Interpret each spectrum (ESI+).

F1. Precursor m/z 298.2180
strong (>30%): 298.2172 [C20H28NO+ precursor] 173.0841 [C11H11NO+•]
medium (5-30%): 186.0918 [C12H12NO+] 174.0886 184.0763 [C12H10NO+] 198.0921 [C13H12NO+]
weak (<5%): 144.0810 [C10H10N+] 172.0761 [C11H10NO+] 187.0983 200.1072 [C13H14NO+] 212.1077 [C14H14NO+] 199.0982 145.0873 185.0807 214.1226
Interpretation: C20H28NO+; most likely C20H27NO as [M+H]+. No structure assigned. Likely class: Quinolines and derivatives. Eluted at 721 s.
Ranked candidates for C20H27NO [M+H]+: 2-dec-2-enyl-3-methyl-1H-quinolin-4-one, CCCCCCCC=CCc1[nH]c2ccccc2c(=O)c1C (in silico) (0.08); 3-ethyl-2-non-2-enyl-1H-quinolin-4-one, CCCCCCC=CCc1[nH]c2ccccc2c(=O)c1CC (0.07); 1,3-dimethyl-2-[(E)-non-2-enyl]quinolin-4-one, CCCCCCC=CCc1c(C)c(=O)c2ccccc2n1C (0.04); none of these (0.81)

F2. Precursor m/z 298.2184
strong (>30%): 298.2172 [C20H28NO+ precursor] 159.0683 [C10H9NO+•]
medium (5-30%): 173.0836 [C11H11NO+•] 172.0762 [C11H10NO+] 184.0763 [C12H10NO+] 198.0919 [C13H12NO+] 160.0738 186.0923 [C12H12NO+]
weak (<5%): 174.0896 144.0813 158.0607 [C10H8NO+] 199.0990 212.1073 185.0838 130.0655 [C9H8N+] 200.1074 [C13H14NO+] 187.0974 176.0720 226.1235 118.0654 189.0786 197.0849
Interpretation: Level 3: C20H27NO | [M+H]+ | CCCCCCCCC=CCc1cc(=O)c2ccccc2[nH]1 or isomer The spectrum does not place double bonds or branches. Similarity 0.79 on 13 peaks. Eluted at 703 s.

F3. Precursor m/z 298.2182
strong (>30%): 298.2170 [C20H28NO+ precursor] 173.0842 [C11H11NO+•]
medium (5-30%): 186.0919 [C12H12NO+] 174.0885 184.0762 [C12H10NO+] 198.0920 [C13H12NO+] 144.0814 [C10H10N+]
weak (<5%): 172.0762 [C11H10NO+] 200.1074 [C13H14NO+] 187.0984 212.1076 [C14H14NO+] 199.0986 145.0878 130.0659 185.0808 214.1228 213.1144
Interpretation: C20H28NO+; most likely C20H27NO as [M+H]+. No structure assigned. Likely class: Quinolines and derivatives. Eluted at 722 s.
Ranked candidates for C20H27NO [M+H]+: 2-dec-2-enyl-3-methyl-1H-quinolin-4-one, CCCCCCCC=CCc1[nH]c2ccccc2c(=O)c1C (in silico) (0.08); 3-ethyl-2-non-2-enyl-1H-quinolin-4-one, CCCCCCC=CCc1[nH]c2ccccc2c(=O)c1CC (0.07); 1,3-dimethyl-2-[(E)-non-2-enyl]quinolin-4-one, CCCCCCC=CCc1c(C)c(=O)c2ccccc2n1C (0.04); none of these (0.81)

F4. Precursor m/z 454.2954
strong (>30%): 313.2744 [C19H37O3+] 454.2932 [C21H45NO7P+ precursor]
medium (5-30%): 314.2777 436.2824 [C21H43NO6P+] 282.2804 [C18H36NO+] 122.0845 393.2400 [C19H38O6P+] 216.0648 95.0858 [C7H11+]
weak (<5%): 85.1014 [C6H13+] 98.9845 [H4O4P+] 155.0101 439.1378 283.2838 71.0851 437.2871 198.0531 109.1020
Interpretation: Level 3: LPE 16:0 | C21H44NO7P | [M+H]+. Branching and the place of the chain on the backbone are not determined. Eluted at 699 s.

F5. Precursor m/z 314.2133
strong (>30%): 314.2118 [C20H28NO2+ precursor]
medium (5-30%): 173.0843 [C11H11NO+•] 312.2337 198.0924 [C13H12NO+] 186.0925 172.0757 [C11H10NO+] 144.0809 [C10H10N+] 184.0774 174.0903 146.0595 [C9H8NO+]
Interpretation: C20H28NO2+; most likely C20H27NO2 as [M+H]+. No structure assigned. Likely class: Quinolines and derivatives. Eluted at 730 s.
Ranked candidates for C20H27NO2 [M+H]+: 1-methoxy-3-methyl-2-[(E)-non-2-enyl]quinolin-4-one, CCCCCCC=CCc1c(C)c(=O)c2ccccc2n1OC (0.10); 2-((Z)-undec-4'-enyl)-4-hydroxyquinoline N-oxide, CCCCCCC=CCCCc1cc(O)c2ccccc2[n+]1[O-] (0.04); CCCCCCCC=CCc1c(C)c(O)c2ccccc2[n+]1[O-] (in silico) (0.03); none of these (0.83)

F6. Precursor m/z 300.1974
strong (>30%): 300.1966 [C19H26NO2+ precursor] 173.0839 [C11H11NO+•]
medium (5-30%): 298.2172 172.0764 [C11H10NO+] 198.0918 [C13H12NO+] 159.0685 [C10H9NO+•] 144.0814 [C10H10N+] 176.0713 [C10H10NO2+] 186.0918 [C12H12NO+] 184.0767 [C12H10NO+] 200.1076 [C13H14NO+] 130.0658 [C9H8N+] 174.0900
weak (<5%): 212.1077 [C14H14NO+] 160.0754 [C10H10NO+] 158.0604 [C10H8NO+] 199.0980 118.0654 [C8H8N+] 187.0975 226.1238 [C15H16NO+] 189.0784 202.0875
Interpretation: C19H26NO2+; most likely C19H25NO2 as [M+H]+. No structure assigned. Likely class: Quinolines and derivatives. Eluted at 700 s.
Ranked candidates for C19H25NO2 [M+H]+: 1-hydroxy-3-methyl-2-[(E)-non-2-enyl]quinolin-4-one, CCCCCCC=CCc1c(C)c(=O)c2ccccc2n1O (0.30); none of these (0.70)

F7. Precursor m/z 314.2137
strong (>30%): 314.2123 [C20H28NO2+ precursor]
medium (5-30%): 173.0840 [C11H11NO+•] 172.0770 198.0911 [C13H12NO+] 174.0899 144.0810 [C10H10N+] 312.2321 212.1074 [C14H14NO+] 184.0760 [C12H10NO+] 176.0708 [C10H10NO2+] 186.0929
weak (<5%): 226.1226 [C15H16NO+] 130.0661 [C9H8N+] 160.0764 [C10H10NO+] 118.0658 [C8H8N+] 158.0601 [C10H8NO+]
Interpretation: C20H28NO2+; most likely C20H27NO2 as [M+H]+. No structure assigned. Likely class: Quinolines and derivatives. Eluted at 727 s.
Ranked candidates for C20H27NO2 [M+H]+: 1-methoxy-3-methyl-2-[(E)-non-2-enyl]quinolin-4-one, CCCCCCC=CCc1c(C)c(=O)c2ccccc2n1OC (0.10); 2-((Z)-undec-4'-enyl)-4-hydroxyquinoline N-oxide, CCCCCCC=CCCCc1cc(O)c2ccccc2[n+]1[O-] (0.04); CCCCCCCC=CCc1c(C)c(O)c2ccccc2[n+]1[O-] (in silico) (0.03); none of these (0.83)

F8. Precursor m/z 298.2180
strong (>30%): 298.2170 [C20H28NO+ precursor] 173.0841 [C11H11NO+•]
medium (5-30%): 186.0917 [C12H12NO+] 174.0882 184.0761 [C12H10NO+] 198.0920 [C13H12NO+]
weak (<5%): 144.0812 [C10H10N+] 172.0762 [C11H10NO+] 187.0984 200.1079 [C13H14NO+] 212.1083 199.0987 176.0714 145.0879 185.0790
Interpretation: C20H28NO+; most likely C20H27NO as [M+H]+. No structure assigned. Likely class: Quinolines and derivatives. Eluted at 734 s.
Ranked candidates for C20H27NO [M+H]+: 2-dec-2-enyl-3-methyl-1H-quinolin-4-one, CCCCCCCC=CCc1[nH]c2ccccc2c(=O)c1C (in silico) (0.08); 3-ethyl-2-non-2-enyl-1H-quinolin-4-one, CCCCCCC=CCc1[nH]c2ccccc2c(=O)c1CC (0.07); 1,3-dimethyl-2-[(E)-non-2-enyl]quinolin-4-one, CCCCCCC=CCc1c(C)c(=O)c2ccccc2n1C (0.04); none of these (0.81)

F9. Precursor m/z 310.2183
strong (>30%): 310.2167 [C21H28NO+ precursor]
medium (5-30%): 173.0839 [C11H11NO+•] 197.0832 [C13H11NO+•] 198.0906 [C13H12NO+] 224.1088 184.0755 [C12H10NO+] 210.0911 [C14H12NO+] 196.0751 [C13H10NO+] 172.0762 [C11H10NO+]
weak (<5%): 144.0813 [C10H10N+] 186.0923 [C12H12NO+] 174.0880
Interpretation: C21H28NO+; most likely C21H27NO as [M+H]+. No structure assigned. Likely class: Quinolines and derivatives. Eluted at 725 s.
Ranked candidates for C21H27NO [M+H]+: CCCCCCC=CC=CCc1[nH]c2ccccc2c(=O)c1C (in silico) (0.10); CCCCCCCC=CC=Cc1cc(=O)c2ccccc2n1C (in silico) (0.07); none of these (0.83)

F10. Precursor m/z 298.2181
strong (>30%): 298.2173 [C20H28NO+ precursor] 173.0841 [C11H11NO+•]
medium (5-30%): 174.0887 186.0920 [C12H12NO+] 184.0762 [C12H10NO+]
weak (<5%): 198.0920 [C13H12NO+] 144.0813 [C10H10N+] 159.0686 172.0764 [C11H10NO+] 200.1075 [C13H14NO+] 187.0984 212.1077 [C14H14NO+] 199.0994 145.0879 185.0813 130.0658 214.1230
Interpretation: C20H28NO+; most likely C20H27NO as [M+H]+. No structure assigned. Likely class: Quinolines and derivatives. Eluted at 704 s.
Ranked candidates for C20H27NO [M+H]+: 2-dec-2-enyl-3-methyl-1H-quinolin-4-one, CCCCCCCC=CCc1[nH]c2ccccc2c(=O)c1C (in silico) (0.08); 3-ethyl-2-non-2-enyl-1H-quinolin-4-one, CCCCCCC=CCc1[nH]c2ccccc2c(=O)c1CC (0.07); 1,3-dimethyl-2-[(E)-non-2-enyl]quinolin-4-one, CCCCCCC=CCc1c(C)c(=O)c2ccccc2n1C (0.04); none of these (0.81)

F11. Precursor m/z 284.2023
strong (>30%): 284.2017 [C19H26NO+ precursor] 173.0842 [C11H11NO+•]
medium (5-30%): 184.0765 [C12H10NO+] 186.0921 [C12H12NO+] 174.0886 198.0922 [C13H12NO+] 144.0814 [C10H10N+]
weak (<5%): 200.1076 [C13H14NO+] 199.0988 187.0988 172.0767 [C11H10NO+] 212.1080 [C14H14NO+] 185.0806 145.0873 130.0656
Interpretation: The ion is C19H26NO+. Likely class: Quinolines and derivatives. Eluted at 704 s.

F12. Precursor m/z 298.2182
strong (>30%): 298.2173 [C20H28NO+ precursor] 173.0842 [C11H11NO+•]
medium (5-30%): 174.0887 186.0921 [C12H12NO+] 184.0764 [C12H10NO+] 198.0920 [C13H12NO+]
weak (<5%): 144.0814 [C10H10N+] 172.0765 [C11H10NO+] 200.1076 [C13H14NO+] 187.0984 212.1079 [C14H14NO+] 199.0986 145.0879 185.0811 130.0657 214.1232 213.1146
Interpretation: C20H28NO+; most likely C20H27NO as [M+H]+. No structure assigned. Likely class: Quinolines and derivatives. Eluted at 719 s.
Ranked candidates for C20H27NO [M+H]+: 2-dec-2-enyl-3-methyl-1H-quinolin-4-one, CCCCCCCC=CCc1[nH]c2ccccc2c(=O)c1C (in silico) (0.08); 3-ethyl-2-non-2-enyl-1H-quinolin-4-one, CCCCCCC=CCc1[nH]c2ccccc2c(=O)c1CC (0.07); 1,3-dimethyl-2-[(E)-non-2-enyl]quinolin-4-one, CCCCCCC=CCc1c(C)c(=O)c2ccccc2n1C (0.04); none of these (0.81)

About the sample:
Sample origin: Burkholderia thailandensis
MS platform: impact II
Material: bacterial culture extract
MassIVE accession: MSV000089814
